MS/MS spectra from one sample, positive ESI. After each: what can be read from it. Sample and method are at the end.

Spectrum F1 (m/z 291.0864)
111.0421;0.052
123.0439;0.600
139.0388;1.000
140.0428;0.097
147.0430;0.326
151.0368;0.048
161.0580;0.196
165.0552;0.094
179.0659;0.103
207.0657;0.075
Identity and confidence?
Neutral formula C15H14O6 ([M+H]+); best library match epicatechin, SMILES c12c(O)cc(O)cc1OC(c1ccc(O)c(O)c1)C(O)C2. Ambiguous: 3`,4,4`,5,7-Pentahydroxyflavan (Oc1cc(O)c2c(c1)OC(c1ccc(O)c(O)c1)CC2O) fits too. RT 187 s.
Fragment ions: 207.0657 = C11H11O4+ (C4H4O2 lost) | 165.0552 = C9H9O3+ (C6H6O3 lost) | 147.0430 = C9H7O2+ (C6H8O4 lost) | 139.0388 = C7H7O3+ (C8H8O3 lost) | 123.0439 = C7H7O2+ (C8H8O4 lost)

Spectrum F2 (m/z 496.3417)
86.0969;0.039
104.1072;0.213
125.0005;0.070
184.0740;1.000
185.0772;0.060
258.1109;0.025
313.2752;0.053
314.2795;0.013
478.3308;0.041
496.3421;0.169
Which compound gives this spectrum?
lysophosphatidylcholine; LPC 16:0; C24H50NO7P; [M+H]+. RT 422 s.
Fragment ions: 496.3421 = C24H51NO7P+ precursor | 478.3308 = C24H49NO6P+ (H2O lost) | 313.2752 = C19H37O3+ (C5H14NO4P lost) | 184.0740 = C5H15NO4P+ | 125.0005 = C2H6O4P+ | 104.1072 = C5H14NO+

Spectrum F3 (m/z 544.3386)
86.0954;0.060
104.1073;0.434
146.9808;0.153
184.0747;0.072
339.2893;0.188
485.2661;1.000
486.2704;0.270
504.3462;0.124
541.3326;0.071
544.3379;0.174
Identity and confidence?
Likely formula C26H52NO7P ([M+Na]+, ion C26H52NNaO7P+). RT 433 s.
Fragment ions: 544.3379 = C26H52NNaO7P+ precursor | 485.2661 = C23H43NaO7P+ (C3H9N lost) | 184.0747 = C12H10NO+ | 146.9808 = C2H5NaO4P+ | 104.1073 = C5H14NO+ | 86.0954 = C5H12N+

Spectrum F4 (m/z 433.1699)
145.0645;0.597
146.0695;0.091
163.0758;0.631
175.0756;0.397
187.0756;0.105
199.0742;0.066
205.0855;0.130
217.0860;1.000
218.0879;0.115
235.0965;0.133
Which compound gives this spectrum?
The ion is C19H29O11+. RT 121 s.
Fragment ions: 235.0965 = C13H15O4+ (C6H14O7 lost) | 217.0860 = C13H13O3+ | 205.0855 = C12H13O3+ | 199.0742 = C13H11O2+ | 187.0756 = C12H11O2+ | 175.0756 = C11H11O2+ | 163.0758 = C10H11O2+ | 145.0645 = C10H9O+

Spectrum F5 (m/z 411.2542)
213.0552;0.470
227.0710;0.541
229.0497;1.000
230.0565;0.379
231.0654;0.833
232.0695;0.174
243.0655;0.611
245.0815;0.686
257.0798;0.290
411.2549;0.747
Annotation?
Likely formula C26H34O4 ([M+H]+, ion C26H35O4+). RT 409 s.
Fragment ions: 411.2549 = C26H35O4+ precursor | 257.0798 = C15H13O4+ (C11H22 lost) | 245.0815 = C14H13O4+ (C12H22 lost) | 243.0655 = C14H11O4+ (C12H24 lost) | 231.0654 = C13H11O4+ (C13H24 lost) | 230.0565 = C13H10O4+• | 229.0497 = C13H9O4+ (C13H26 lost) | 227.0710 = C14H11O3+ (C12H24O lost) | 213.0552 = C13H9O3+ (C13H26O lost)
Ranked candidates for C26H34O4 [M+H]+: 20% Oc1cc(O)c2c(c1)CCCCCCCCCC=CCCCc1cc(O)c-2c(O)c1 | 12% Oc1cc(O)c2c(c1)CCCCCC=CCCCCCCCc1cc(O)c-2cc1O | 68% other

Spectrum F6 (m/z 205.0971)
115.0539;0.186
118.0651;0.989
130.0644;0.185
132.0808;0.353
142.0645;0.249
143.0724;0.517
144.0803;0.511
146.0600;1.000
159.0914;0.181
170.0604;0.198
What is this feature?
Neutral formula C11H12N2O2 ([M+H]+); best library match Tryptophan, SMILES NC(Cc1c[nH]c2ccccc12)C(=O)O. RT 57 s.
Fragment ions: 170.0604 = C11H8NO+ (H2O + NH3 lost) | 159.0914 = C10H11N2+ tryptophan immonium | 146.0600 = C9H8NO+ (C2H5NO lost) | 144.0803 = C10H10N+ (CH3NO2 lost) | 143.0724 = C10H9N+• | 142.0645 = C10H8N+ (CH5NO2 lost) | 132.0808 = C9H10N+ (C2H3NO2 lost) | 130.0644 = C9H8N+ indolylmethyl (quinolinium) | 118.0651 = C8H8N+ (C3H5NO2 lost) | 115.0539 = C9H7+ (C2H6N2O2 lost)

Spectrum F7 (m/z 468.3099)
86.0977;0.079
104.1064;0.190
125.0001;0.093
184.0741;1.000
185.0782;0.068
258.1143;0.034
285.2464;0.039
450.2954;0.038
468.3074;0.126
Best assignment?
Lipid: LPC 14:0 (C22H46NO7P, [M+H]+). RT 386 s.
Fragment ions: 468.3074 = C22H47NO7P+ precursor | 184.0741 = C5H15NO4P+ | 125.0001 = C2H6O4P+ | 104.1064 = C5H14NO+

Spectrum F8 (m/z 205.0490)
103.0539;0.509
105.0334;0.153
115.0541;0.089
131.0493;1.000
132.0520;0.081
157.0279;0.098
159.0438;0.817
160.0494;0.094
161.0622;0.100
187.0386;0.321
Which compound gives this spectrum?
Likely formula C11H8O4 ([M+H]+, ion C11H9O4+). RT 227 s.
Fragment ions: 187.0386 = C11H7O3+ (H2O lost) | 159.0438 = C10H7O2+ (CH2O2 lost) | 131.0493 = C9H7O+ (C2H2O3 lost) | 115.0541 = C9H7+ (C2H2O4 lost) | 105.0334 = C7H5O+ (C4H4O3 lost) | 103.0539 = C8H7+ (C3H2O4 lost)
Ranked candidates for C11H8O4 [M+H]+: 18% 2-(2-oxochromen-8-yl)acetic acid, O=C(O)Cc1cccc2ccc(=O)oc12 | 4% 2-(1-oxoisochromen-3-yl)acetic acid, O=C(O)Cc1cc2ccccc2c(=O)o1 | 3% Spirodilactone, O=C1CCC2(O1)OC(=O)c1ccccc12 | 75% other

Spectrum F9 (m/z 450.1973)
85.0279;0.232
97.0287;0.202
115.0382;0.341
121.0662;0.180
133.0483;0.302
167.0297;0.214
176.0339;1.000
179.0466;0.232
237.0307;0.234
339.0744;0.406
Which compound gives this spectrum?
The ion is C19H32NO11+. RT 55 s.
Fragment ions: 176.0339 = C9H6NO3+ | 115.0382 = C5H7O3+ | 97.0287 = C5H5O2+ | 85.0279 = C4H5O2+

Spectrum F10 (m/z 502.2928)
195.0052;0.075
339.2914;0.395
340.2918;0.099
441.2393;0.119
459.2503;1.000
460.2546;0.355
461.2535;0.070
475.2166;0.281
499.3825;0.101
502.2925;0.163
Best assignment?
Tentative: LPE 18:1 (C23H46NO7P, [M+Na]+). RT 430 s.
Fragment ions: 502.2925 = C23H46NNaO7P+ precursor | 459.2503 = C21H41NaO7P+ (C2H5N lost) | 441.2393 = C21H39NaO6P+ (C2H7NO lost) | 339.2914 = C21H39O3+ (C2H7NNaO4P lost)

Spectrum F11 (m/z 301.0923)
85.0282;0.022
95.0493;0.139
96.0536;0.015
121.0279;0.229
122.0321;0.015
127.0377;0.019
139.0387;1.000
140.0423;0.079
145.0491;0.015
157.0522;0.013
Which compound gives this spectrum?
Likely formula C13H16O8 ([M+H]+, ion C13H17O8+). RT 30 s.
Fragment ions: 139.0387 = C7H7O3+ (C6H10O5 lost) | 121.0279 = C7H5O2+ (C6H12O6 lost) | 95.0493 = C6H7O+
Ranked candidates for C13H16O8 [M+H]+: 10% Benzoic acid + 1O, O-Hex, O=C(O)c1ccc(OC2OC(CO)C(O)C(O)C2O)cc1 | 9% 1-(4-Hydroxybenzoyl)glucose, O=C(OC1OC(CO)C(O)C(O)C1O)c1ccc(O)cc1 | 81% other

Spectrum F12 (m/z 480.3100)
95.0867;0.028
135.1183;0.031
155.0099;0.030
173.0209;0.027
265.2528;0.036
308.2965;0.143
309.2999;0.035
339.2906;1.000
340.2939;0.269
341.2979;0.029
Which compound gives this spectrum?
[M+H]+ of LPE 18:1, C23H46NO7P (rule-based lipid annotation). RT 429 s.
Fragment ions: 339.2906 = C21H39O3+ (C2H8NO4P lost) | 308.2965 = C20H38NO+ (C3H9O6P lost)

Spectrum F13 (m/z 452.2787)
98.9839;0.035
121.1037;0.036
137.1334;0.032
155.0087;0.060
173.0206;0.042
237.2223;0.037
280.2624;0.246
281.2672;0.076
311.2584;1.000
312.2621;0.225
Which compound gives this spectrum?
Lipid: LPE 16:1 (C21H42NO7P, [M+H]+). RT 395 s.
Fragment ions: 311.2584 = C19H35O3+ (C2H8NO4P lost) | 280.2624 = C18H34NO+ (C3H9O6P lost) | 173.0206 = C3H10O6P+

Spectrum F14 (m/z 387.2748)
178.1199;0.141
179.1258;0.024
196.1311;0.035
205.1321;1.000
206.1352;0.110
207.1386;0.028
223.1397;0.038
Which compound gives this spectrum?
The ion is C20H36N4NaO2+. RT 249 s.
Fragment ions: 178.1199 = C9H17NNaO+

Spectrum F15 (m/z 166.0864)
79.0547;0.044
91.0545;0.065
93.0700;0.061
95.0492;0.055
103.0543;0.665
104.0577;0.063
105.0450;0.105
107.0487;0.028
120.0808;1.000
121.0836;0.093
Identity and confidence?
[M+H]+ of Phenylalanine (C9H11NO2); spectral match. NC(Cc1ccccc1)C(=O)O. RT 32 s.
Fragment ions: 120.0808 = C8H10N+ phenylalanine immonium | 103.0543 = C8H7+ (CH5NO2 lost) | 95.0492 = C6H7O+ (C3H5NO lost) | 93.0700 = C7H9+ (C2H3NO2 lost) | 91.0545 = C7H7+ benzyl/tropylium | 79.0547 = C6H7+ (C3H5NO2 lost)

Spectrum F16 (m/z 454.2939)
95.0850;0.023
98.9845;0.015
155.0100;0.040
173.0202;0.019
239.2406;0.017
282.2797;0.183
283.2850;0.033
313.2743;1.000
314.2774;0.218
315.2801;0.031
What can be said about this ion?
Fragments are those of a lysophosphatidylethanolamine. Mass fits LPE 16:0, C21H44NO7P, as [M+H]+. RT 419 s.
Fragment ions: 313.2743 = C19H37O3+ (C2H8NO4P lost) | 282.2797 = C18H36NO+ (C3H9O6P lost) | 155.0100 = C3H8O5P+

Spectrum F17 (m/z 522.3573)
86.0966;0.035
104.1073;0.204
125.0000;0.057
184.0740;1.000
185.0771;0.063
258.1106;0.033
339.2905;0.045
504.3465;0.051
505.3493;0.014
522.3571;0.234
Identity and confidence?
Level 3: LPC 18:1 | C26H52NO7P | [M+H]+. RT 432 s.
Fragment ions: 522.3571 = C26H53NO7P+ precursor | 504.3465 = C26H51NO6P+ (H2O lost) | 339.2905 = C21H39O3+ (C5H14NO4P lost) | 184.0740 = C5H15NO4P+ | 125.0000 = C2H6O4P+ | 104.1073 = C5H14NO+

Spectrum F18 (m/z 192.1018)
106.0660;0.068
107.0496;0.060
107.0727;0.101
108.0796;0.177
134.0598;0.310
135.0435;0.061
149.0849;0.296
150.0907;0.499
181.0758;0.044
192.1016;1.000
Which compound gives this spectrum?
The ion is C11H14NO2+. RT 166 s.
Fragment ions: 192.1016 = C11H14NO2+ precursor | 150.0907 = C9H12NO+ (C2H2O lost) | 135.0435 = C8H7O2+ (C3H7N lost) | 134.0598 = C8H8NO+ (C3H6O lost) | 108.0796 = C7H10N+ (C4H4O2 lost) | 107.0727 = C7H9N+• | 107.0496 = C7H7O+ (C4H7NO lost) | 106.0660 = C7H8N+ (C4H6O2 lost)

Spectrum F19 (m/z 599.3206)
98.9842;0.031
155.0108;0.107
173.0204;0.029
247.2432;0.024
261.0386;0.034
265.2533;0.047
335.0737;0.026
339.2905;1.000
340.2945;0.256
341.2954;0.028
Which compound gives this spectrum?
Likely formula C27H51O12P ([M+H]+, ion C27H52O12P+). RT 419 s.
Fragment ions: 339.2905 = C21H39O3+ | 265.2533 = C18H33O+ | 155.0108 = C3H8O5P+

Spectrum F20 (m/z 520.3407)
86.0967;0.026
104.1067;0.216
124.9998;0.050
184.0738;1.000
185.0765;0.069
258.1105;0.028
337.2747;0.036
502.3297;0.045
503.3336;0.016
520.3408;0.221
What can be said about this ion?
lysophosphatidylcholine; LPC 18:2; C26H50NO7P; [M+H]+. RT 410 s.
Fragment ions: 520.3408 = C26H51NO7P+ precursor | 502.3297 = C26H49NO6P+ (H2O lost) | 184.0738 = C5H15NO4P+ | 124.9998 = C2H6O4P+ | 104.1067 = C5H14NO+

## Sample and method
Source given for the study: food metagenome
MS platform: maXis
Preparation in this study: Standard ethanol extraction; C18 reversed-phase UHPLC; Bruker maXis Impact QTOF, positive polarity LC-MS/MS.
Material: complex
Extract: ethanol
Method: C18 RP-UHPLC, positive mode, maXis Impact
Title: GFOP - Food - Plate11 grain nut
Tags: Global FoodOmics, GFOP, food, grain, nut, metabolome
Accession: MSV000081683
